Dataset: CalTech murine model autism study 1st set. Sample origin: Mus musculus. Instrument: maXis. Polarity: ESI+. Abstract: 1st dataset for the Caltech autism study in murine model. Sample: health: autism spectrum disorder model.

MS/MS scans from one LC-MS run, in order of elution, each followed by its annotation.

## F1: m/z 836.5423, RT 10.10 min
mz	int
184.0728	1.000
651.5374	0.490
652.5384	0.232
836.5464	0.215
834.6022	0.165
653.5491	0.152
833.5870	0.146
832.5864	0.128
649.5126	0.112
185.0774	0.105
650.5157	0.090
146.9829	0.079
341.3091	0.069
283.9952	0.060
Likely formula C46H78NO10P ([M+H]+, ion C46H79NO10P+). Class: Glycerophospholipids.
Peak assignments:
- m/z 146.9829 C4H4O4P+
- m/z 184.0728 C5H15NO4P+
- m/z 283.9952 C10H7NO7P+
- m/z 649.5126 C36H74O7P+ (loss of C10H5NO3)
- m/z 653.5491 C43H73O4+ (loss of C3H6NO6P)
- m/z 836.5464 C46H79NO10P+ (precursor)

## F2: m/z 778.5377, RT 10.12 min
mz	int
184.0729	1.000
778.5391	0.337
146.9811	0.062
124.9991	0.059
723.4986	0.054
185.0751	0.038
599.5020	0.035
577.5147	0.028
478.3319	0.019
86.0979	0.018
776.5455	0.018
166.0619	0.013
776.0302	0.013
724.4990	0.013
Likely formula C44H76NO8P ([M+H]+, ion C44H77NO8P+). Class: Glycerophospholipids.
Peak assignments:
- m/z 124.9991 C2H6O4P+
- m/z 184.0729 C5H15NO4P+
- m/z 778.5391 C44H77NO8P+ (precursor)

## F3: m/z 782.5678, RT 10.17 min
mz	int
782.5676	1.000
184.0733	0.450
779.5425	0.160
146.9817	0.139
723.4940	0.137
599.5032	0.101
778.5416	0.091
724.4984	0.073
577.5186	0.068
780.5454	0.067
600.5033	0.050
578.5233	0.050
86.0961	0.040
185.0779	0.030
The ion is C42H82NNaO8P+. Class: Glycerophospholipids.
Peak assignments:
- m/z 86.0961 C5H12N+
- m/z 146.9817 C2H5NaO4P+
- m/z 577.5186 C37H69O4+
- m/z 599.5032 C39H67O4+ (loss of C3H15NNaO4P)
- m/z 723.4940 C39H73NaO8P+ (loss of C3H9N)
- m/z 782.5676 C42H82NNaO8P+ (precursor)

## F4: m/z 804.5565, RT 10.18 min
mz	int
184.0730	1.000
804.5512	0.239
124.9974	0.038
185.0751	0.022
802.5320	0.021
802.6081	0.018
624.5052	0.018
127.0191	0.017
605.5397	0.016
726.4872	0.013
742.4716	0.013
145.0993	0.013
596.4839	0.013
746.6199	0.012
[M+H]+ of PC 38:7, C46H78NO8P (rule-based lipid annotation).
Peak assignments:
- m/z 184.0730 C5H15NO4P+
- m/z 804.5512 C46H79NO8P+ (precursor)

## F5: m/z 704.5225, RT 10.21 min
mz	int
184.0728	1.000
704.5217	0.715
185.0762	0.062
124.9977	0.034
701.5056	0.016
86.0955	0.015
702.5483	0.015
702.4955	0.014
Lipid: PC 30:1 (C38H74NO8P, [M+H]+).
Peak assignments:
- m/z 184.0728 C5H15NO4P+
- m/z 704.5217 C38H75NO8P+ (precursor)

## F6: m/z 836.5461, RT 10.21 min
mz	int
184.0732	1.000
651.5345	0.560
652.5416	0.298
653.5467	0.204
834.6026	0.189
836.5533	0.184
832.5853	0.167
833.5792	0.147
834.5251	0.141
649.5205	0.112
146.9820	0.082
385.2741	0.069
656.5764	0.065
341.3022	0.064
Likely formula C46H78NO10P ([M+H]+, ion C46H79NO10P+). Class: Glycerophospholipids.
Peak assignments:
- m/z 184.0732 C5H15NO4P+
- m/z 341.3022 C21H41O3+
- m/z 651.5345 C43H71O4+ (loss of C3H8NO6P)
- m/z 652.5416 C39H75NO4P+ (loss of C7H4O6)
- m/z 653.5467 C43H73O4+ (loss of C3H6NO6P)

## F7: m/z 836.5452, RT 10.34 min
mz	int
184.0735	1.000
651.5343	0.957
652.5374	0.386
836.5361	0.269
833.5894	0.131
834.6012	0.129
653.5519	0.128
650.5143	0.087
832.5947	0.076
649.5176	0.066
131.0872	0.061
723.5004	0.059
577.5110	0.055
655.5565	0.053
Fragments are those of a phosphatidylserine. Mass fits PS 40:6, C46H78NO10P, as [M+H]+. Sum composition; the individual chains are not resolved.
Peak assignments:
- m/z 649.5176 C43H69O4+ (loss of C3H10NO6P)
- m/z 650.5143 C42H68NO4+ (loss of C4H11O6P)
- m/z 651.5343 C43H71O4+ (loss of C3H8NO6P)
- m/z 836.5361 C46H79NO10P+ (precursor)

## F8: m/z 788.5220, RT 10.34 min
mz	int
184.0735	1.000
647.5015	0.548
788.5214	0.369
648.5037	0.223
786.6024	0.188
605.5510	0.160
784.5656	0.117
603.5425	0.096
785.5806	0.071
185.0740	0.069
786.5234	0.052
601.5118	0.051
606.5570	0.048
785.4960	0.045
The ion is C45H75NO8P+. Class: Glycerophospholipids.
Peak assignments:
- m/z 184.0735 C5H15NO4P+
- m/z 605.5510 C42H71NO+•
- m/z 647.5015 C43H67O4+ (loss of C2H8NO4P)
- m/z 788.5214 C45H75NO8P+ (precursor)

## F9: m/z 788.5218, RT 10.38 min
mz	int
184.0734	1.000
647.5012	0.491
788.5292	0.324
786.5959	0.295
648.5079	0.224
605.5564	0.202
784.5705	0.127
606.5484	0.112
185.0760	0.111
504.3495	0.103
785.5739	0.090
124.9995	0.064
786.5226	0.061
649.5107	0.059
The ion is C45H75NO8P+. Class: Glycerophospholipids.
Peak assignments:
- m/z 124.9995 C2H6O4P+
- m/z 184.0734 C5H15NO4P+
- m/z 647.5012 C43H67O4+ (loss of C2H8NO4P)
- m/z 648.5079 C39H71NO4P+ (loss of C6H4O4)

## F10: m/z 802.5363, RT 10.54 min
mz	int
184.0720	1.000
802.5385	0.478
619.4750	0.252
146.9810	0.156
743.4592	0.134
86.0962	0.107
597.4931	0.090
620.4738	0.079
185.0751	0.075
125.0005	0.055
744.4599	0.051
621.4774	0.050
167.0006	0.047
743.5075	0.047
The ion is C44H78NNaO8P+. Class: Glycerophospholipids.
Peak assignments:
- m/z 86.0962 C5H12N+
- m/z 146.9810 C2H5NaO4P+
- m/z 620.4738 C35H68NNaO4P+ (loss of C9H10O4)
- m/z 743.4592 C41H69NaO8P+ (loss of C3H9N)
- m/z 802.5385 C44H78NNaO8P+ (precursor)

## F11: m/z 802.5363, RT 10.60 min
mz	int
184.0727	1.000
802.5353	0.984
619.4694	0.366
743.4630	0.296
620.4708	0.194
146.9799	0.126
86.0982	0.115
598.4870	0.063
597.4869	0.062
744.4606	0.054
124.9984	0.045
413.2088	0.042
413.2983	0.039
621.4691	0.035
The ion is C44H78NNaO8P+. Class: Glycerophospholipids.
Peak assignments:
- m/z 597.4869 C39H65O4+
- m/z 802.5353 C44H78NNaO8P+ (precursor)

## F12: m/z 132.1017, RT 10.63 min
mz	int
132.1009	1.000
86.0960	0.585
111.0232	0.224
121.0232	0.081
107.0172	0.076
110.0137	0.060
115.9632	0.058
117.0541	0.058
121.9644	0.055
Likely formula C6H13NO2 ([M+H]+, ion C6H14NO2+). Class: Carboxylic acids and derivatives.
Peak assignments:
- m/z 86.0960 C5H12N+ (loss of CH2O2)
- m/z 132.1009 C6H14NO2+ (precursor)
Ranked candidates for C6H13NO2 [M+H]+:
- Leucine, CC(C)CC(N)C(=O)O: 0.09
- Isoleucine, CCC(C)C(N)C(=O)O: 0.04
- something else: 0.87

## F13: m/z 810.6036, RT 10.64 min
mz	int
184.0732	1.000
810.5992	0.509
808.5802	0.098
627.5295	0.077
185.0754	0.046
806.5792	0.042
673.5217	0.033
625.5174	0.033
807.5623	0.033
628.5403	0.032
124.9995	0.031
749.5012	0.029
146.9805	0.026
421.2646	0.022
Likely formula C46H84NO8P ([M+H]+, ion C46H85NO8P+). Class: Glycerophospholipids.
Peak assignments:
- m/z 184.0732 C5H15NO4P+
- m/z 627.5295 C41H71O4+ (loss of C5H14NO4P)
- m/z 810.5992 C46H85NO8P+ (precursor)

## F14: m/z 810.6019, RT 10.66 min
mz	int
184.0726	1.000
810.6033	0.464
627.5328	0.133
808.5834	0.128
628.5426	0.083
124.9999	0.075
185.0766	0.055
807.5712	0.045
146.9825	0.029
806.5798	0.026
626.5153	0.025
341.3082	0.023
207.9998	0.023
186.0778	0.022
Likely formula C46H84NO8P ([M+H]+, ion C46H85NO8P+). Class: Glycerophospholipids.
Peak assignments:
- m/z 124.9999 C2H6O4P+
- m/z 184.0726 C5H15NO4P+
- m/z 627.5328 C41H71O4+ (loss of C5H14NO4P)
- m/z 810.6033 C46H85NO8P+ (precursor)

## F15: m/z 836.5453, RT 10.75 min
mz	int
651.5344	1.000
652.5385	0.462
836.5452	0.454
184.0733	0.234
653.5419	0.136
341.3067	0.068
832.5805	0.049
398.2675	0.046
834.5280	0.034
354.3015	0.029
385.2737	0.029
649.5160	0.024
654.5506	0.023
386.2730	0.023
Fragments are those of a phosphatidylserine. Mass fits PS 40:6, C46H78NO10P, as [M+H]+.
Peak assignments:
- m/z 398.2675 C25H36NO3+
- m/z 651.5344 C43H71O4+ (loss of C3H8NO6P)
- m/z 836.5452 C46H79NO10P+ (precursor)

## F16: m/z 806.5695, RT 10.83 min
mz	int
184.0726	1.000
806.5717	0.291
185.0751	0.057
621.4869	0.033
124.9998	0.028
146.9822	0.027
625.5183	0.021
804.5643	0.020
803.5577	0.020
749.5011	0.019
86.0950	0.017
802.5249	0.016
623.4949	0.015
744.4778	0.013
Likely formula C46H80NO8P ([M+H]+, ion C46H81NO8P+). Class: Glycerophospholipids.
Peak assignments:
- m/z 184.0726 C5H15NO4P+
- m/z 806.5717 C46H81NO8P+ (precursor)

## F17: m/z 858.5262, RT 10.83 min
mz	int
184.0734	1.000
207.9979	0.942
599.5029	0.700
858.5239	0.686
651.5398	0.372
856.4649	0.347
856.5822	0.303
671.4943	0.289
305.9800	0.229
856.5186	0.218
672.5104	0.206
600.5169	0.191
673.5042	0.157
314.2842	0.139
The ion is C46H78NNaO10P+. Class: Glycerophospholipids. Another ion of the same compound would help confirm this.
Peak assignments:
- m/z 207.9979 C3H8NNaO6P+
- m/z 314.2842 C22H36N+
- m/z 599.5029 C39H67O4+
- m/z 600.5169 C35H70NO6+
- m/z 672.5104 C41H71NO4P+ (loss of C5H7NaO6)
- m/z 858.5239 C46H78NNaO10P+ (precursor)

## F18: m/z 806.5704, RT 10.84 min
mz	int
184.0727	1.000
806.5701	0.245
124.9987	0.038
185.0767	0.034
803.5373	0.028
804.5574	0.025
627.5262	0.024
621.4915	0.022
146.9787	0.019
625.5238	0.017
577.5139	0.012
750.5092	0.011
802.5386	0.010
Lipid: PC 38:6 (C46H80NO8P, [M+H]+).
Peak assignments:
- m/z 184.0727 C5H15NO4P+
- m/z 806.5701 C46H81NO8P+ (precursor)

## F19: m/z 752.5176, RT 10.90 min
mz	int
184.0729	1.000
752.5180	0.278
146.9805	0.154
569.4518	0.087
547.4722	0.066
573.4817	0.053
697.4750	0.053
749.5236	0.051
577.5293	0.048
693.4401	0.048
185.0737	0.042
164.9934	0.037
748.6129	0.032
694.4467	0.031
The ion is C40H76NNaO8P+. Class: Glycerophospholipids.
Peak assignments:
- m/z 146.9805 C2H5NaO4P+
- m/z 573.4817 C35H66NaO4+ (loss of C5H10NO4P)
- m/z 752.5180 C40H76NNaO8P+ (precursor)

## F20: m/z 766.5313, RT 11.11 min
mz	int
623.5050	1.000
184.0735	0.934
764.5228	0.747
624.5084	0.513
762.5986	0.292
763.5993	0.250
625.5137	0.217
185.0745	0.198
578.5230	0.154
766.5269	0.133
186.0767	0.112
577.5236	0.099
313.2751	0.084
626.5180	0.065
No confident match or formula.

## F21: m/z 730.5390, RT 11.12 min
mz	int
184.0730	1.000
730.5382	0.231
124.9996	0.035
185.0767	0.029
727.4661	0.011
Likely formula C40H76NO8P ([M+H]+, ion C40H77NO8P+). Class: Glycerophospholipids.
Peak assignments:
- m/z 184.0730 C5H15NO4P+
- m/z 730.5382 C40H77NO8P+ (precursor)

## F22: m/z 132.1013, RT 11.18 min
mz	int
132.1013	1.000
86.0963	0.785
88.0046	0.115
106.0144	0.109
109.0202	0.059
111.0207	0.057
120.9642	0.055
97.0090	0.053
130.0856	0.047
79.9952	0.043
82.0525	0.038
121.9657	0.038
Likely formula C6H13NO2 ([M+H]+, ion C6H14NO2+). Class: Carboxylic acids and derivatives.
Peak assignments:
- m/z 86.0963 C5H12N+ (loss of CH2O2)
- m/z 132.1013 C6H14NO2+ (precursor)
Ranked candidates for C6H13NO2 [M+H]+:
- Leucine, CC(C)CC(N)C(=O)O: 0.46
- Isoleucine, CCC(C)C(N)C(=O)O: 0.04
- something else: 0.50

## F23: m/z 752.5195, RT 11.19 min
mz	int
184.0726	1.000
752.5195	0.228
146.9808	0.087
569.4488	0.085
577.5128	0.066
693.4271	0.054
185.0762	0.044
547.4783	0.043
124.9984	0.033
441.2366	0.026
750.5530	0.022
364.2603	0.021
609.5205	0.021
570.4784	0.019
The ion is C40H76NNaO8P+. Class: Glycerophospholipids. Another ion of the same compound would help confirm this.
Peak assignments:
- m/z 146.9808 C2H5NaO4P+
- m/z 577.5128 C35H70NaO4+ (loss of C5H6NO4P)
- m/z 752.5195 C40H76NNaO8P+ (precursor)

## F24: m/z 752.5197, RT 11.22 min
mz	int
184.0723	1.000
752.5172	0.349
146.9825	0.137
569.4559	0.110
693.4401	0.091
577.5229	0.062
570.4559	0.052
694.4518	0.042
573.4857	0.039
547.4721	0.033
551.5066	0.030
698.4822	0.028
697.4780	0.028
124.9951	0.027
The ion is C40H76NNaO8P+. Class: Glycerophospholipids. Another ion of the same compound would help confirm this.
Peak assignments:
- m/z 569.4559 C37H61O4+ (loss of C3H15NNaO4P)
- m/z 752.5172 C40H76NNaO8P+ (precursor)

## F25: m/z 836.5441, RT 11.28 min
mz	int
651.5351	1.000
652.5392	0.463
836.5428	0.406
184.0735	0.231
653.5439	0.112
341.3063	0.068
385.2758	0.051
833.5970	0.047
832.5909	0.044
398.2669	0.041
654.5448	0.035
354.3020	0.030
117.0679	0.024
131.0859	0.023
phosphatidylserine; PS 40:6; C46H78NO10P; [M+H]+.
Peak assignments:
- m/z 398.2669 C25H36NO3+
- m/z 836.5428 C46H79NO10P+ (precursor)

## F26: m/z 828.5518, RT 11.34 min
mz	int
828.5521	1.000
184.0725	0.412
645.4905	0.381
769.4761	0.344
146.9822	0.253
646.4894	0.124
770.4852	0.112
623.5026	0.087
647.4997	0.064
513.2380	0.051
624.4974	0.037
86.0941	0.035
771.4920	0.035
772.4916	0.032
The ion is C46H80NNaO8P+. Class: Glycerophospholipids.
Peak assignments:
- m/z 623.5026 C41H67O4+
- m/z 624.4974 C40H66NO4+
- m/z 646.4894 C37H70NNaO4P+ (loss of C9H10O4)
- m/z 769.4761 C43H71NaO8P+ (loss of C3H9N)
- m/z 770.4852 C43H72NaO8P+•
- m/z 771.4920 C43H73NaO8P+ (loss of C3H7N)
- m/z 828.5521 C46H80NNaO8P+ (precursor)

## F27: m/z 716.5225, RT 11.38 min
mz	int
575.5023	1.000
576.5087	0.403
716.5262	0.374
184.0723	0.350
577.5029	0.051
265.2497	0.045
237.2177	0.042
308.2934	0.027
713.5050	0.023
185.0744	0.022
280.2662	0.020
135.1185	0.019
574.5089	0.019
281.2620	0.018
The ion is C39H75NO8P+. Class: Glycerophospholipids.
Peak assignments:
- m/z 184.0723 C5H15NO4P+
- m/z 575.5023 C37H67O4+ (loss of C2H8NO4P)
- m/z 576.5087 C33H71NO4P+ (loss of C6H4O4)
- m/z 716.5262 C39H75NO8P+ (precursor)

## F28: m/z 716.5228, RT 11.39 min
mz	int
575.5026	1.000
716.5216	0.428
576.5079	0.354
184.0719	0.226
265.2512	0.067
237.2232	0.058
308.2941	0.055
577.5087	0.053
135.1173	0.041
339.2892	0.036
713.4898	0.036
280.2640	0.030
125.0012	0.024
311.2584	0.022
The ion is C39H75NO8P+. Class: Glycerophospholipids.
Peak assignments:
- m/z 184.0719 C5H15NO4P+
- m/z 265.2512 C18H33O+
- m/z 308.2941 C20H38NO+
- m/z 575.5026 C37H67O4+ (loss of C2H8NO4P)
- m/z 716.5216 C39H75NO8P+ (precursor)

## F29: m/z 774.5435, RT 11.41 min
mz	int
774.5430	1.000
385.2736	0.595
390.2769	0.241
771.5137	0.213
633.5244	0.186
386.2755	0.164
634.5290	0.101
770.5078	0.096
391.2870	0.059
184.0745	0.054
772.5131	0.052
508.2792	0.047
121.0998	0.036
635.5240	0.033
The ion is C45H77NO7P+. Class: Glycerophospholipids.
Peak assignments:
- m/z 121.0998 C9H13+
- m/z 184.0745 C12H10NO+
- m/z 385.2736 C25H37O3+
- m/z 508.2792 C27H43NO6P+
- m/z 633.5244 C43H69O3+ (loss of C2H8NO4P)
- m/z 634.5290 C39H73NO3P+ (loss of C6H4O4)
- m/z 774.5430 C45H77NO7P+ (precursor)

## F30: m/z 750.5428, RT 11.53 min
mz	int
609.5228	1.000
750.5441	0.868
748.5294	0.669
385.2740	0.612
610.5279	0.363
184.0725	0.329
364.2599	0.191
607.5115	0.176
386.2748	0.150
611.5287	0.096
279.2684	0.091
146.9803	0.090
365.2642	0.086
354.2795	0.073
The ion is C43H77NO7P+. Class: Glycerophospholipids.
Peak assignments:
- m/z 184.0725 C5H15NO4P+
- m/z 279.2684 C19H35O+
- m/z 364.2599 C18H39NO4P+
- m/z 609.5228 C41H69O3+ (loss of C2H8NO4P)
- m/z 750.5441 C43H77NO7P+ (precursor)

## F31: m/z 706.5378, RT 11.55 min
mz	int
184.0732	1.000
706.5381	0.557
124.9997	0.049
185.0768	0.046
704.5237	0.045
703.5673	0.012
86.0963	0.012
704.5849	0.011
PC 30:0, C38H76NO8P, [M+H]+; phosphatidylcholine by its class-specific fragments.
Peak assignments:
- m/z 124.9997 C2H6O4P+
- m/z 184.0732 C5H15NO4P+
- m/z 706.5381 C38H77NO8P+ (precursor)

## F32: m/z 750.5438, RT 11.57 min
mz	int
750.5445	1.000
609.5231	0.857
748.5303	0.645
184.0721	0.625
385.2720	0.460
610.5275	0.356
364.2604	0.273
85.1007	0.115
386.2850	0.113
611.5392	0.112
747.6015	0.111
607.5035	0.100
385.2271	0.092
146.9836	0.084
The ion is C43H77NO7P+. Class: Glycerophospholipids.
Peak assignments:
- m/z 85.1007 C6H13+
- m/z 146.9836 C4H4O4P+
- m/z 184.0721 C5H15NO4P+
- m/z 385.2720 C25H37O3+
- m/z 609.5231 C41H69O3+ (loss of C2H8NO4P)
- m/z 611.5392 C41H71O3+ (loss of C2H6NO4P)
- m/z 750.5445 C43H77NO7P+ (precursor)

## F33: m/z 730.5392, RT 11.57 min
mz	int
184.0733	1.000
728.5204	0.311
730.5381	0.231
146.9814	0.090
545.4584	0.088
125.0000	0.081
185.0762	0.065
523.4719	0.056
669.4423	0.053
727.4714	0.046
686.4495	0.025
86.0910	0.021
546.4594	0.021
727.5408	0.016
Likely formula C40H76NO8P ([M+H]+, ion C40H77NO8P+). Class: Glycerophospholipids.
Peak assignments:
- m/z 125.0000 C2H6O4P+
- m/z 184.0733 C5H15NO4P+
- m/z 523.4719 C33H63O4+
- m/z 730.5381 C40H77NO8P+ (precursor)
